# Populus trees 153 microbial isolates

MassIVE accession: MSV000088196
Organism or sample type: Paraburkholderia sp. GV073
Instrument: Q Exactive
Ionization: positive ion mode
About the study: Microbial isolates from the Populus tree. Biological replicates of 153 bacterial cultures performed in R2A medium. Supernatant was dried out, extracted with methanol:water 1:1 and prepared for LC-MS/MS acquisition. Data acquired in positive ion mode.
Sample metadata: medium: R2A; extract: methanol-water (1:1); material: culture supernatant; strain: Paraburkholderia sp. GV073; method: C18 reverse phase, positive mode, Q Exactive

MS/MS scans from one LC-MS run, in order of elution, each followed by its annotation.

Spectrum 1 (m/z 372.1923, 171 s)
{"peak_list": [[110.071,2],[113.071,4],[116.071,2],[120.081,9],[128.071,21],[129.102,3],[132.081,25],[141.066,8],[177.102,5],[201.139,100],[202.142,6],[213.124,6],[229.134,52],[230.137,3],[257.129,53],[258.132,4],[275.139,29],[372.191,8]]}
Likely formula C20H25N3O4 ([M+H]+, ion C20H26N3O4+). Class: Carboxylic acids and derivatives. (p = 0.97).
Annotated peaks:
372.191 = C20H26N3O4+ precursor
275.139 = C15H19N2O3+ (loss of C5H7NO)
257.129 = C15H17N2O2+ (loss of C5H9NO2)
229.134 = C14H17N2O+ (loss of C6H9NO3)
213.124 = C10H17N2O3+ (loss of C10H9NO)
201.139 = C13H17N2+ (loss of C7H9NO4)
177.102 = C10H13N2O+ (loss of C10H13NO3)
141.066 = C6H9N2O2+
132.081 = C9H10N+
128.071 = C6H10NO2+
120.081 = C8H10N+
113.071 = C5H9N2O+

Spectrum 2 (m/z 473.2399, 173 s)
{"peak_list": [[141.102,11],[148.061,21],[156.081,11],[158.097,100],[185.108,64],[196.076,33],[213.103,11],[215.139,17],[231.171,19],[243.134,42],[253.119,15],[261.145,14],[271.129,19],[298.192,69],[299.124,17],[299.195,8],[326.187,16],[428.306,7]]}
Likely formula C24H32N4O6 ([M+H]+, ion C24H33N4O6+). (p = 0.97).
Annotated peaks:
326.187 = C19H24N3O2+ (loss of C5H9NO4)
299.124 = C13H19N2O6+ (loss of C11H14N2)
298.192 = C18H24N3O+ (loss of C6H9NO5)
271.129 = C12H19N2O5+
261.145 = C11H21N2O5+
253.119 = C12H17N2O4+
243.134 = C11H19N2O4+
231.171 = C11H23N2O3+
215.139 = C10H19N2O3+
213.103 = C13H13N2O+
196.076 = C13H10NO+
185.108 = C12H13N2+
158.097 = C11H12N+
156.081 = C11H10N+
148.061 = C5H10NO4+
141.102 = C7H13N2O+

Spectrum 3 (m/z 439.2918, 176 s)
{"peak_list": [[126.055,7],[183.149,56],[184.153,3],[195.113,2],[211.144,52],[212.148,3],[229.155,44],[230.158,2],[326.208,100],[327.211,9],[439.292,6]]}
Likely formula C22H38N4O5 ([M+H]+, ion C22H39N4O5+). Class: Polypeptides. (p = 1.00).
Chance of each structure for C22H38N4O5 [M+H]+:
CC(C)CC(N)C(=O)N1CCCC1C(=O)N1CCCC1C(=O)NC(CC(C)C)C(=O)O, p=0.09
CCC(C)C(N)C(=O)N1CCCC1C(=O)N1CCCC1C(=O)NC(CC(C)C)C(=O)O (in silico), p=0.07
CCC(C)C(NC(=O)C1CCCN1C(=O)C1CCCN1C(=O)C(N)CC(C)C)C(=O)O (in silico), p=0.04
CCC(C)C(N)C(=O)N1CCCC1C(=O)N1CCCC1C(=O)NC(C(=O)O)C(C)CC (in silico), p=0.04
none of these, p=0.76
Annotated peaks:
439.292 = C22H39N4O5+ precursor
326.208 = C16H28N3O4+ (loss of C6H11NO)
229.155 = C11H21N2O3+
211.144 = C11H19N2O2+
183.149 = C10H19N2O+
126.055 = C6H8NO2+

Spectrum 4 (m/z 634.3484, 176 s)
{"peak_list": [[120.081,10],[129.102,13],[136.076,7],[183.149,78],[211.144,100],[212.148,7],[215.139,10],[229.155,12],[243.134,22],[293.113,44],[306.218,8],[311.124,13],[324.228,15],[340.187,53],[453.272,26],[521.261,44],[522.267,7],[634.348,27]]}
Likely formula C31H47N5O9 ([M+H]+, ion C31H48N5O9+). Class: Polypeptides. (p = 0.94).
Annotated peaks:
634.348 = C31H48N5O9+ precursor
521.261 = C25H37N4O8+ (loss of C6H11NO)
453.272 = C22H37N4O6+ (loss of C9H11NO3)
340.187 = C16H26N3O5+
324.228 = C17H30N3O3+
311.124 = C14H19N2O6+
306.218 = C17H28N3O2+
293.113 = C14H17N2O5+
243.134 = C11H19N2O4+
229.155 = C11H21N2O3+
215.139 = C10H19N2O3+
211.144 = C11H19N2O2+
183.149 = C10H19N2O+
136.076 = C8H10NO+
120.081 = C8H10N+

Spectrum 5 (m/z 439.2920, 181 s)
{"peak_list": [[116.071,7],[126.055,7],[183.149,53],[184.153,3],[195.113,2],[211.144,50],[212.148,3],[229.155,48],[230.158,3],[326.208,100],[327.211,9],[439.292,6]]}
Likely formula C22H38N4O5 ([M+H]+, ion C22H39N4O5+). Class: Polypeptides. (p = 1.00).
Chance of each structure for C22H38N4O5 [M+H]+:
CC(C)CC(N)C(=O)N1CCCC1C(=O)N1CCCC1C(=O)NC(CC(C)C)C(=O)O, p=0.09
CCC(C)C(N)C(=O)N1CCCC1C(=O)N1CCCC1C(=O)NC(CC(C)C)C(=O)O (in silico), p=0.07
CCC(C)C(NC(=O)C1CCCN1C(=O)C1CCCN1C(=O)C(N)CC(C)C)C(=O)O (in silico), p=0.04
CCC(C)C(N)C(=O)N1CCCC1C(=O)N1CCCC1C(=O)NC(C(=O)O)C(C)CC (in silico), p=0.04
none of these, p=0.76
Annotated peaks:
439.292 = C22H39N4O5+ precursor
326.208 = C16H28N3O4+ (loss of C6H11NO)
229.155 = C11H21N2O3+
211.144 = C11H19N2O2+
183.149 = C10H19N2O+
126.055 = C6H8NO2+
116.071 = C5H10NO2+

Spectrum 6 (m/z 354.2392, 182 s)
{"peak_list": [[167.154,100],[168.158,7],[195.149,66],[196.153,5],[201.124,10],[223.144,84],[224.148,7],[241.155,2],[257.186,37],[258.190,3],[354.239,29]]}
Likely formula C18H31N3O4 ([M+H]+, ion C18H32N3O4+). Class: Carboxylic acids and derivatives. (p = 0.92).
Annotated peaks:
354.239 = C18H32N3O4+ precursor
257.186 = C13H25N2O3+ (loss of C5H7NO)
223.144 = C12H19N2O2+ (loss of C6H13NO2)
201.124 = C9H17N2O3+ (loss of C9H15NO)
195.149 = C11H19N2O+ (loss of C7H13NO3)
167.154 = C10H19N2+ (loss of C8H13NO4)

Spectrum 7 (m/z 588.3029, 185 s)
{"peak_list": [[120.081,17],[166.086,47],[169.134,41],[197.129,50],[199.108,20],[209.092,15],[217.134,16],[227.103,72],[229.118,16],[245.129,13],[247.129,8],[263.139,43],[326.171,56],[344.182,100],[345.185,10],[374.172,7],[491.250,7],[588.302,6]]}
Likely formula C29H41N5O8 ([M+H]+, ion C29H42N5O8+). Class: Polypeptides. (p = 1.00).
Annotated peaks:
588.302 = C29H42N5O8+ precursor
491.250 = C24H35N4O7+ (loss of C5H7NO)
374.172 = C19H24N3O5+
344.182 = C15H26N3O6+
326.171 = C15H24N3O5+
263.139 = C14H19N2O3+
247.129 = C10H19N2O5+
245.129 = C14H17N2O2+
229.118 = C10H17N2O4+
227.103 = C10H15N2O4+
217.134 = C13H17N2O+
209.092 = C10H13N2O3+
199.108 = C9H15N2O3+
197.129 = C10H17N2O2+
169.134 = C9H17N2O+
166.086 = C9H12NO2+
120.081 = C8H10N+

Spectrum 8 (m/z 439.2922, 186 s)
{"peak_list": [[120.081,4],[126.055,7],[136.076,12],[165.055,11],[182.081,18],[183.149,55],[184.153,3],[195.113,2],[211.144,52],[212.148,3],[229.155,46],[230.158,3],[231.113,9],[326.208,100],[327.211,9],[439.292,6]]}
Likely formula C22H38N4O5 ([M+H]+, ion C22H39N4O5+). Class: Polypeptides. (p = 0.99).
Chance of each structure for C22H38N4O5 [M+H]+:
CC(C)CC(N)C(=O)N1CCCC1C(=O)N1CCCC1C(=O)NC(CC(C)C)C(=O)O, p=0.09
CCC(C)C(N)C(=O)N1CCCC1C(=O)N1CCCC1C(=O)NC(CC(C)C)C(=O)O (in silico), p=0.07
CCC(C)C(NC(=O)C1CCCN1C(=O)C1CCCN1C(=O)C(N)CC(C)C)C(=O)O (in silico), p=0.04
CCC(C)C(N)C(=O)N1CCCC1C(=O)N1CCCC1C(=O)NC(C(=O)O)C(C)CC (in silico), p=0.04
none of these, p=0.76
Annotated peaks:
439.292 = C22H39N4O5+ precursor
326.208 = C16H28N3O4+ (loss of C6H11NO)
231.113 = C13H15N2O2+
229.155 = C11H21N2O3+
211.144 = C11H19N2O2+
183.149 = C10H19N2O+
182.081 = C9H12NO3+
165.055 = C9H9O3+
136.076 = C8H10NO+
126.055 = C6H8NO2+
120.081 = C8H10N+

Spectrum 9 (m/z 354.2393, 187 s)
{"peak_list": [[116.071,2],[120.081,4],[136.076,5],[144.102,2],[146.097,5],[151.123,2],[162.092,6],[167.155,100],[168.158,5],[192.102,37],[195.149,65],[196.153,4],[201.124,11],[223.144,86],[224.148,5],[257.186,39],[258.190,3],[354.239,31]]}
Likely formula C18H31N3O4 ([M+H]+, ion C18H32N3O4+). Class: Carboxylic acids and derivatives. (p = 0.90).
Annotated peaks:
354.239 = C18H32N3O4+ precursor
257.186 = C13H25N2O3+ (loss of C5H7NO)
223.144 = C12H19N2O2+ (loss of C6H13NO2)
201.124 = C9H17N2O3+ (loss of C9H15NO)
195.149 = C11H19N2O+ (loss of C7H13NO3)
192.102 = C11H14NO2+ (loss of C7H18N2O2)
167.155 = C10H19N2+ (loss of C8H13NO4)
162.092 = C10H12NO+ (loss of C8H20N2O3)
146.097 = C10H12N+
136.076 = C8H10NO+

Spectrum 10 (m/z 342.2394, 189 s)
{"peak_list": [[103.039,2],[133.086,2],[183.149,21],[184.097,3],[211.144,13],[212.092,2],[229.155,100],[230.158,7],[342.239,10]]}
diprotin A, CCC(C)C(N)C(=O)N1CCCC1C(=O)NC(C(=O)O)C(C)CC or a close isomer (C17H31N3O4, [M+H]+). Class: Carboxylic acids and derivatives. (p = 0.97).
Chance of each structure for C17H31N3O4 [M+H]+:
diprotin A, CCC(C)C(N)C(=O)N1CCCC1C(=O)NC(C(=O)O)C(C)CC, p=0.19
Leu-Pro-Ile, CCC(C)C(NC(=O)C1CCCN1C(=O)C(N)CC(C)C)C(=O)O, p=0.07
Ile-Pro-Leu, CCC(C)C(N)C(=O)N1CCCC1C(=O)NC(CC(C)C)C(=O)O, p=0.06
Leu-Pro-Leu, CC(C)CC(N)C(=O)N1CCCC1C(=O)NC(CC(C)C)C(=O)O, p=0.05
none of these, p=0.63
Annotated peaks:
342.239 = C17H32N3O4+ precursor
229.155 = C11H21N2O3+ (loss of C6H11NO)
211.144 = C11H19N2O2+ (loss of C6H13NO2)
183.149 = C10H19N2O+ (loss of C7H13NO3)

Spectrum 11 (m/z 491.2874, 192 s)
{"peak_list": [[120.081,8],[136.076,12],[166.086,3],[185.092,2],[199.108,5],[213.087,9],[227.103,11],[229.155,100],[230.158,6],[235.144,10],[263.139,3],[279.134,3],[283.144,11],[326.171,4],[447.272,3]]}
Likely formula C25H38N4O6 ([M+H]+, ion C25H39N4O6+). Class: Carboxylic acids and derivatives. (p = 0.94).
Chance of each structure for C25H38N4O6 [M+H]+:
tyrosyl-l-valyl-l-prolyl-l-leucine, CC(C)CC(NC(=O)C1CCCN1C(=O)C(NC(=O)C(N)Cc1ccc(O)cc1)C(C)C)C(=O)O, p=0.46
CCC(C)C(NC(=O)C1CCCN1C(=O)C(NC(=O)C(N)Cc1ccc(O)cc1)C(C)C)C(=O)O (in silico), p=0.09
none of these, p=0.45
Annotated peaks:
283.144 = C17H19N2O2+
235.144 = C13H19N2O2+
229.155 = C11H21N2O3+
227.103 = C10H15N2O4+
213.087 = C9H13N2O4+
199.108 = C9H15N2O3+
136.076 = C8H10NO+
120.081 = C8H10N+

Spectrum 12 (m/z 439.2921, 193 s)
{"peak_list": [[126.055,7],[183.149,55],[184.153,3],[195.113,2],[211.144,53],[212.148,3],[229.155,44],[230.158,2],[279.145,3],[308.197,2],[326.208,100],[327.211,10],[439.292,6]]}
Likely formula C22H38N4O5 ([M+H]+, ion C22H39N4O5+). Class: Polypeptides. (p = 1.00).
Chance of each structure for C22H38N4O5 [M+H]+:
CC(C)CC(N)C(=O)N1CCCC1C(=O)N1CCCC1C(=O)NC(CC(C)C)C(=O)O, p=0.09
CCC(C)C(N)C(=O)N1CCCC1C(=O)N1CCCC1C(=O)NC(CC(C)C)C(=O)O (in silico), p=0.07
CCC(C)C(NC(=O)C1CCCN1C(=O)C1CCCN1C(=O)C(N)CC(C)C)C(=O)O (in silico), p=0.04
CCC(C)C(N)C(=O)N1CCCC1C(=O)N1CCCC1C(=O)NC(C(=O)O)C(C)CC (in silico), p=0.04
none of these, p=0.76
Annotated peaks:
439.292 = C22H39N4O5+ precursor
326.208 = C16H28N3O4+ (loss of C6H11NO)
229.155 = C11H21N2O3+
211.144 = C11H19N2O2+
183.149 = C10H19N2O+
126.055 = C6H8NO2+

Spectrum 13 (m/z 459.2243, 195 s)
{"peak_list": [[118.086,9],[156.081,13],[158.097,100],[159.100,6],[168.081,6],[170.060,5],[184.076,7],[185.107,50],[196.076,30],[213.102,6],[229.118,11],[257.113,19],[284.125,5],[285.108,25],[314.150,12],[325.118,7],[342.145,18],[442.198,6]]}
Likely formula C23H30N4O6 ([M+H]+, ion C23H31N4O6+). Class: Carboxylic acids and derivatives. (p = 1.00).
Annotated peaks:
442.198 = C23H28N3O6+ (loss of NH3)
342.145 = C18H20N3O4+ (loss of C5H11NO2)
325.118 = C18H17N2O4+ (loss of C5H14N2O2)
314.150 = C17H20N3O3+ (loss of C6H11NO3)
285.108 = C12H17N2O6+ (loss of C11H14N2)
284.125 = C12H18N3O5+ (loss of C11H13NO)
257.113 = C11H17N2O5+
229.118 = C10H17N2O4+
213.102 = C13H13N2O+
196.076 = C13H10NO+
185.107 = C12H13N2+
184.076 = C12H10NO+
170.060 = C11H8NO+
168.081 = C12H10N+
158.097 = C11H12N+
156.081 = C11H10N+
118.086 = C5H12NO2+

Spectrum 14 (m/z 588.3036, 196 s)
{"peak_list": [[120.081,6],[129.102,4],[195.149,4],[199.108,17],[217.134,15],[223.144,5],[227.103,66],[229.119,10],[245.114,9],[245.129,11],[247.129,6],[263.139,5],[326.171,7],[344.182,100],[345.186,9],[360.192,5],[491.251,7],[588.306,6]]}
Likely formula C29H41N5O8 ([M+H]+, ion C29H42N5O8+). Class: Polypeptides. (p = 0.96).
Annotated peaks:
588.306 = C29H42N5O8+ precursor
491.251 = C24H35N4O7+ (loss of C5H7NO)
360.192 = C19H26N3O4+
344.182 = C15H26N3O6+
326.171 = C15H24N3O5+
263.139 = C14H19N2O3+
247.129 = C10H19N2O5+
245.129 = C14H17N2O2+
245.114 = C10H17N2O5+
229.119 = C10H17N2O4+
227.103 = C10H15N2O4+
223.144 = C12H19N2O2+
217.134 = C13H17N2O+
199.108 = C9H15N2O3+
195.149 = C11H19N2O+
120.081 = C8H10N+

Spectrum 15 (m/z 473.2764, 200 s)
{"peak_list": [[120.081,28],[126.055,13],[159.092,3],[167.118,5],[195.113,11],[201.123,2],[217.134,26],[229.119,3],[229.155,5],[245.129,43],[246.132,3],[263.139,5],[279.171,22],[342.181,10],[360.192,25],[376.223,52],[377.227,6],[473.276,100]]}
Likely formula C25H36N4O5 ([M+H]+, ion C25H37N4O5+). Class: Polypeptides. (p = 1.00).
Chance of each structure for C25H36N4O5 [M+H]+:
CCC(C)C(NC(=O)C(Cc1ccccc1)NC(=O)C1CCCN1C(=O)C1CCCN1)C(=O)O (in silico), p=0.06
CC(C)CC(NC(=O)C(Cc1ccccc1)NC(=O)C1CCCN1C(=O)C1CCCN1)C(=O)O (in silico), p=0.05
none of these, p=0.89
Annotated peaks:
473.276 = C25H37N4O5+ precursor
376.223 = C20H30N3O4+ (loss of C5H7NO)
360.192 = C19H26N3O4+ (loss of C6H11NO)
342.181 = C19H24N3O3+ (loss of C6H13NO2)
279.171 = C15H23N2O3+ (loss of C10H14N2O2)
263.139 = C14H19N2O3+
245.129 = C14H17N2O2+
229.155 = C11H21N2O3+
229.119 = C10H17N2O4+
217.134 = C13H17N2O+
201.123 = C9H17N2O3+
195.113 = C10H15N2O2+
167.118 = C9H15N2O+
159.092 = C10H11N2+
126.055 = C6H8NO2+
120.081 = C8H10N+

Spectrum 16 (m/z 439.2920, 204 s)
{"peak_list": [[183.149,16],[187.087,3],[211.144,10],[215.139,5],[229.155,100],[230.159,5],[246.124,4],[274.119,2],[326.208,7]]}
Likely formula C22H38N4O5 ([M+H]+, ion C22H39N4O5+). Class: Polypeptides. (p = 0.95).
Chance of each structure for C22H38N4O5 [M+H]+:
CC(C)CC(N)C(=O)N1CCCC1C(=O)N1CCCC1C(=O)NC(CC(C)C)C(=O)O, p=0.13
CCC(C)C(N)C(=O)N1CCCC1C(=O)N1CCCC1C(=O)NC(CC(C)C)C(=O)O (in silico), p=0.06
CCC(C)C(N)C(=O)N1CCCC1C(=O)N1CCCC1C(=O)NC(C(=O)O)C(C)CC (in silico), p=0.05
CCC(C)C(NC(=O)C1CCCN1C(=O)C1CCCN1C(=O)C(N)CC(C)C)C(=O)O (in silico), p=0.04
none of these, p=0.72
Annotated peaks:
326.208 = C16H28N3O4+ (loss of C6H11NO)
229.155 = C11H21N2O3+
215.139 = C10H19N2O3+
211.144 = C11H19N2O2+
183.149 = C10H19N2O+

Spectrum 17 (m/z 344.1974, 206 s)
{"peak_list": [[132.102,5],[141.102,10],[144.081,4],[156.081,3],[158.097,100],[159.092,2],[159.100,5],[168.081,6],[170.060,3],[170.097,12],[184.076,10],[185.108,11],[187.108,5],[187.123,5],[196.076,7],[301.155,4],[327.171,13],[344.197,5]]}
Likely formula C19H25N3O3 ([M+H]+, ion C19H26N3O3+). Class: Carboxylic acids and derivatives. (p = 1.00).
Chance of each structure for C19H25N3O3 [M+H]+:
CCC(C)C(NC(=O)C1Cc2c([nH]c3ccccc23)C(C)N1)C(=O)O (in silico), p=0.11
CC(C)CC(NC(=O)C1Cc2c([nH]c3ccccc23)C(C)N1)C(=O)O (in silico), p=0.03
none of these, p=0.86
Annotated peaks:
344.197 = C19H26N3O3+ precursor
327.171 = C19H23N2O3+ (loss of NH3)
196.076 = C13H10NO+ (loss of C6H16N2O2)
187.123 = C12H15N2+ (loss of C7H11NO3)
187.108 = C8H15N2O3+ (loss of C11H11N)
185.108 = C12H13N2+ (loss of C7H13NO3)
184.076 = C12H10NO+ (loss of C7H16N2O2)
170.097 = C12H12N+ (loss of C7H14N2O3)
168.081 = C12H10N+ (loss of C7H16N2O3)
158.097 = C11H12N+ (loss of C8H14N2O3)
144.081 = C10H10N+
141.102 = C7H13N2O+
132.102 = C6H14NO2+

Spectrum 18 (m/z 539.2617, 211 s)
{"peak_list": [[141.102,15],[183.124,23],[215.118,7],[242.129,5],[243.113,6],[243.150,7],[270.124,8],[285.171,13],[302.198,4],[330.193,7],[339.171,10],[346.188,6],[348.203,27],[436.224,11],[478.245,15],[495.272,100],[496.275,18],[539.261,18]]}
Likely formula C27H34N6O6 ([M+H]+, ion C27H35N6O6+). Class: Carboxylic acids and derivatives. (p = 0.95).
Annotated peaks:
539.261 = C27H35N6O6+ precursor
495.272 = C26H35N6O4+ (loss of CO2)
478.245 = C26H32N5O4+ (loss of CH3NO2)
436.224 = C25H30N3O4+ (loss of C2H5N3O2)
348.203 = C17H26N5O3+ (loss of C10H9NO3)
346.188 = C17H24N5O3+ (loss of C10H11NO3)
339.171 = C20H23N2O3+
330.193 = C17H24N5O2+
285.171 = C16H21N4O+
270.124 = C15H16N3O2+
243.150 = C15H19N2O+
243.113 = C14H15N2O2+
242.129 = C14H16N3O+
215.118 = C13H15N2O+
183.124 = C8H15N4O+
141.102 = C7H13N2O+

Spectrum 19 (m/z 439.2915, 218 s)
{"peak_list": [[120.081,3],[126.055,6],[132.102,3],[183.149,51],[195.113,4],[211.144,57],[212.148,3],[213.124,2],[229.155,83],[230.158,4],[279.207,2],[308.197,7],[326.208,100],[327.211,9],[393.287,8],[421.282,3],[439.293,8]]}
Likely formula C22H38N4O5 ([M+H]+, ion C22H39N4O5+). Class: Polypeptides. (p = 0.99).
Chance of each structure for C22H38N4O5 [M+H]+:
CC(C)CC(N)C(=O)N1CCCC1C(=O)N1CCCC1C(=O)NC(CC(C)C)C(=O)O, p=0.09
CCC(C)C(N)C(=O)N1CCCC1C(=O)N1CCCC1C(=O)NC(CC(C)C)C(=O)O (in silico), p=0.07
CCC(C)C(NC(=O)C1CCCN1C(=O)C1CCCN1C(=O)C(N)CC(C)C)C(=O)O (in silico), p=0.04
CCC(C)C(N)C(=O)N1CCCC1C(=O)N1CCCC1C(=O)NC(C(=O)O)C(C)CC (in silico), p=0.04
none of these, p=0.76
Annotated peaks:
439.293 = C22H39N4O5+ precursor
393.287 = C21H37N4O3+ (loss of CH2O2)
326.208 = C16H28N3O4+ (loss of C6H11NO)
308.197 = C16H26N3O3+ (loss of C6H13NO2)
229.155 = C11H21N2O3+
211.144 = C11H19N2O2+
195.113 = C10H15N2O2+
183.149 = C10H19N2O+
126.055 = C6H8NO2+

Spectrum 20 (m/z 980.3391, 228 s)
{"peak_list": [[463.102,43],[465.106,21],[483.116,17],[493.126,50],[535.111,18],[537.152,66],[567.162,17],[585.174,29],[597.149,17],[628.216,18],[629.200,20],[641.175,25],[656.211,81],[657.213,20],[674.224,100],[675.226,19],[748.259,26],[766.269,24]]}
Unknown.

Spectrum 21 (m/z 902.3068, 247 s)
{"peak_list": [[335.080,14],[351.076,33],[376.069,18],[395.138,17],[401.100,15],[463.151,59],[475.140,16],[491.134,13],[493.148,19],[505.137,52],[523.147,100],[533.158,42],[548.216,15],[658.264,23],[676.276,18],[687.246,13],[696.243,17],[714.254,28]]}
Not annotated.

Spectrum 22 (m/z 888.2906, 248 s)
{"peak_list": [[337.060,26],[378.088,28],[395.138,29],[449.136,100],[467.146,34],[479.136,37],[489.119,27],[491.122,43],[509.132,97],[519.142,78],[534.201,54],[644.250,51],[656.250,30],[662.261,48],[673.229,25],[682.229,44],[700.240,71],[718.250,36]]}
No confident match or formula.

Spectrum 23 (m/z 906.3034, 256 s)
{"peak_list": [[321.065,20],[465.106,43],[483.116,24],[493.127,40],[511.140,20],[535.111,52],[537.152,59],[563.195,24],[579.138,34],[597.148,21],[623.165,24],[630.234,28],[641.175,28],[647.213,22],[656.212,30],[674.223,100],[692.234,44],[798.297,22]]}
No confident match or formula.

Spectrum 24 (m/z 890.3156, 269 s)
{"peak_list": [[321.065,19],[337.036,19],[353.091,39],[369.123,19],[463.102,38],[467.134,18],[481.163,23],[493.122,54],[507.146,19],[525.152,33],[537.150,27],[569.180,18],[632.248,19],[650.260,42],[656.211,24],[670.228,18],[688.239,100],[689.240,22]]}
No annotation.

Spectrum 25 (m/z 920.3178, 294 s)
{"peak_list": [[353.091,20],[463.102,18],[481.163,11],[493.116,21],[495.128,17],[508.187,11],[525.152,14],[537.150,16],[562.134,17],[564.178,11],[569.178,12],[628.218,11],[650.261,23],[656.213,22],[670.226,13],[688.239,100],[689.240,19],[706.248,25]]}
No confident match or formula.

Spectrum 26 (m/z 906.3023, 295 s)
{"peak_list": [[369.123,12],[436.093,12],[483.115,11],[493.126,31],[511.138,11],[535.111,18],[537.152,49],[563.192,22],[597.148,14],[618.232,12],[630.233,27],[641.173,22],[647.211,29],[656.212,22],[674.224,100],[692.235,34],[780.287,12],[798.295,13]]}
Unknown.

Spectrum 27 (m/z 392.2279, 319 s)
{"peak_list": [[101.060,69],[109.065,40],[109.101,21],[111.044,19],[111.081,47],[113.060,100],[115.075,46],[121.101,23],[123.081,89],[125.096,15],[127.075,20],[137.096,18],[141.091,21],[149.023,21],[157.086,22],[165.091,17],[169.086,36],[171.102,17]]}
Likely formula C18H30O8 ([M+NH4]+, ion C18H34NO8+). (p = 0.90).
Annotated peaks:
171.102 = C9H15O3+
169.086 = C9H13O3+
165.091 = C10H13O2+
157.086 = C8H13O3+
149.023 = C8H5O3+
141.091 = C8H13O2+
137.096 = C9H13O+
127.075 = C7H11O2+
125.096 = C8H13O+
123.081 = C8H11O+
121.101 = C9H13+
115.075 = C6H11O2+
113.060 = C6H9O2+
111.081 = C7H11O+
111.044 = C6H7O2+
109.101 = C8H13+
109.065 = C7H9O+
101.060 = C5H9O2+

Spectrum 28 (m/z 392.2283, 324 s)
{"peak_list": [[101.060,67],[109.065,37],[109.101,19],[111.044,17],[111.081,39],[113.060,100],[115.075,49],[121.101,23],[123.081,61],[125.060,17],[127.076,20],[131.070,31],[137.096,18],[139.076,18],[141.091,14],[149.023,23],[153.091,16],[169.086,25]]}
Likely formula C18H30O8 ([M+NH4]+, ion C18H34NO8+). (p = 0.90).
Annotated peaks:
169.086 = C9H13O3+
153.091 = C9H13O2+
149.023 = C8H5O3+
141.091 = C8H13O2+
139.076 = C8H11O2+
137.096 = C9H13O+
131.070 = C6H11O3+
127.076 = C7H11O2+
125.060 = C7H9O2+
123.081 = C8H11O+
121.101 = C9H13+
115.075 = C6H11O2+
113.060 = C6H9O2+
111.081 = C7H11O+
111.044 = C6H7O2+
109.101 = C8H13+
109.065 = C7H9O+
101.060 = C5H9O2+

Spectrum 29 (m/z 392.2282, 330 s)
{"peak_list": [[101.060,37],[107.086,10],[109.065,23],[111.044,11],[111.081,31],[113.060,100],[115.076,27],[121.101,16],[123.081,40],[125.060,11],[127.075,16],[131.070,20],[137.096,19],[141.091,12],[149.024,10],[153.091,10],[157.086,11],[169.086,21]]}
Likely formula C18H30O8 ([M+NH4]+, ion C18H34NO8+). (p = 0.90).
Annotated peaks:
169.086 = C9H13O3+
157.086 = C8H13O3+
153.091 = C9H13O2+
149.024 = C8H5O3+
141.091 = C8H13O2+
137.096 = C9H13O+
131.070 = C6H11O3+
127.075 = C7H11O2+
125.060 = C7H9O2+
123.081 = C8H11O+
121.101 = C9H13+
115.076 = C6H11O2+
113.060 = C6H9O2+
111.081 = C7H11O+
111.044 = C6H7O2+
109.065 = C7H9O+
107.086 = C8H11+
101.060 = C5H9O2+
